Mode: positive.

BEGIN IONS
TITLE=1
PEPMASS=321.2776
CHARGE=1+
55.055 25 C4H7+
67.054 80 C5H7+
69.070 39 C5H9+
79.054 30 C6H7+
81.033 24 C5H5O+
81.070 100 C6H9+
83.086 29 C6H11+
87.044 53 C4H7O2+
91.054 22 C7H7+
93.070 45 C7H9+
95.085 98 C7H11+
107.085 34 C8H11+
109.101 44 C8H13+
113.060 56 C6H9O2+
119.086 23 C9H11+
121.101 42 C9H13+
133.101 25 C10H13+
135.117 29 C10H15+
END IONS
Composition C21H37O2+; not identified further. Estimated probability 1.00. Elutes at 8.2 min.

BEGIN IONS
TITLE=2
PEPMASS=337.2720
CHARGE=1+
67.054 38 C5H7+
69.070 14 C5H9+
81.070 54 C6H9+
83.085 14 C6H11+
85.028 55 C4H5O2+
87.044 21 C4H7O2+
93.070 20 C7H9+
95.049 15 C6H7O+
95.085 43 C7H11+
107.085 16 C8H11+
109.101 25 C8H13+
113.060 100 C6H9O2+
121.101 42 C9H13+
123.117 18 C9H15+
133.101 14 C10H13+
135.117 40 C10H15+
149.132 12 C11H17+
219.211 31 C16H27+
END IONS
Composition C21H37O3+; not identified further. Estimated probability 0.99. Elutes at 7.9 min.

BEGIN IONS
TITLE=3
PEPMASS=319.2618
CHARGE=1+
67.054 16 C5H7+
79.054 7 C6H7+
81.070 19 C6H9+
87.044 26 C4H7O2+
91.054 7 C7H7+
93.070 15 C7H9+
95.049 16 C6H7O+
95.085 15 C7H11+
105.070 6 C8H9+
107.085 8 C8H11+
109.101 9 C8H13+
113.060 100 C6H9O2+
119.086 6 C9H11+
121.101 12 C9H13+
133.101 7 C10H13+
135.117 8 C10H15+
145.101 6 C11H13+
245.226 8 C18H29+
END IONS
Composition C21H35O2+; not identified further. Estimated probability 1.00. Elutes at 7.9 min.

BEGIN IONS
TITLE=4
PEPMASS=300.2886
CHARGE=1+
57.070 9 C4H9+
57.991 5
62.060 100 C2H8NO+
80.029 5
83.060 5
83.086 6 C6H11+
97.101 7 C7H13+
113.071 42
189.016 12
191.012 11
235.896 24
236.020 7
283.263 12 C18H35O2+
300.289 19 C18H38NO2+ precursor
END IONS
N-acylethanolamine; NAE 16:0; C18H37NO2; [M+H]+. Elutes at 8.1 min.

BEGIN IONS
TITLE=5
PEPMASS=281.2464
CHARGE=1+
55.055 20 C4H7+
57.070 99 C4H9+
67.054 51 C5H7+
69.070 42 C5H9+
71.086 100 C5H11+
79.054 20 C6H7+
81.070 100 C6H9+
83.085 36 C6H11+
95.085 47 C7H11+
97.101 35 C7H13+
107.085 44 C8H11+
109.101 33 C8H13+
119.086 17 C9H11+
121.101 16 C9H13+
123.117 46 C9H15+
133.101 30 C10H13+
141.127 60 C9H17O+
245.226 17 C18H29+
END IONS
Composition C18H33O2+; not identified further. Estimated probability 1.00. Elutes at 7.9 min.

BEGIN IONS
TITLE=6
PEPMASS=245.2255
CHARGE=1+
67.054 7 C5H7+
81.070 16 C6H9+
91.054 21 C7H7+
93.070 9 C7H9+
105.070 25 C8H9+
109.101 8 C8H13+
119.086 28 C9H11+
121.101 17 C9H13+
133.101 47 C10H13+
147.117 35 C11H15+
149.133 8 C11H17+
161.133 25 C12H17+
162.907 43
175.147 15 C13H19+
180.955 22
204.983 8
222.993 9
245.226 100 C18H29+ precursor
END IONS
Composition C18H29+; not identified further. Estimated probability 0.93. Elutes at 7.9 min.
Possible structures for C18H30O [M+H-H2O]+ (probability): octadeca-7,9,12,15-tetraen-6-ol, CCC=CCC=CCC=CC=CC(O)CCCCC (13%); octadeca-4,6,9,12-tetraen-3-ol, CCCCCC=CCC=CCC=CC=CC(O)CC (5%); none of these (82%)

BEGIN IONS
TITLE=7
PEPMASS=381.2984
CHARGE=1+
71.086 9 C5H11+
81.070 6 C6H9+
89.060 8
95.085 7 C7H11+
99.080 19 C6H11O+
109.101 7 C8H13+
133.101 9 C10H13+
179.143 46 C12H19O+
193.159 6 C13H21O+
201.259 5
251.201 17 C16H27O2+
293.210 27
293.284 6 C20H37O+
303.268 43 C21H35O+
321.277 6
331.263 65 C22H35O2+
349.273 100 C22H37O3+
363.286 34
END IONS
Composition C23H41O4+; not identified further. Estimated probability 0.99. Elutes at 8.3 min.

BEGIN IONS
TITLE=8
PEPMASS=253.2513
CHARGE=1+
55.055 9 C4H7+
57.070 89 C4H9+
67.054 29 C5H7+
69.070 16 C5H9+
71.086 100 C5H11+
73.065 10 C4H9O+
81.070 72 C6H9+
83.085 16 C6H11+
95.085 34 C7H11+
97.101 20 C7H13+
109.101 31 C8H13+
111.117 8 C8H15+
123.117 46 C9H15+
137.133 6 C10H17+
141.127 81 C9H17O+
169.158 5 C11H21O+
235.242 7 C17H31+
253.252 8 C17H33O+ precursor
END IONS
Composition C17H33O+; not identified further. Estimated probability 1.00. Elutes at 7.9 min.

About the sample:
Species: Pan troglodytes
Mass spectrometer: Q Exactive
Study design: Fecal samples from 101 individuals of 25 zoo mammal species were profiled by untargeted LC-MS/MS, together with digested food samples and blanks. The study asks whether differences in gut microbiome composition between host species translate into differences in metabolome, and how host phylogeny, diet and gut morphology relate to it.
Material: feces
Method: LC-MS/MS, Q Exactive, DDA
Extract: 50% methanol
Project: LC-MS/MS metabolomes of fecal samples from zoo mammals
Keywords: Feces
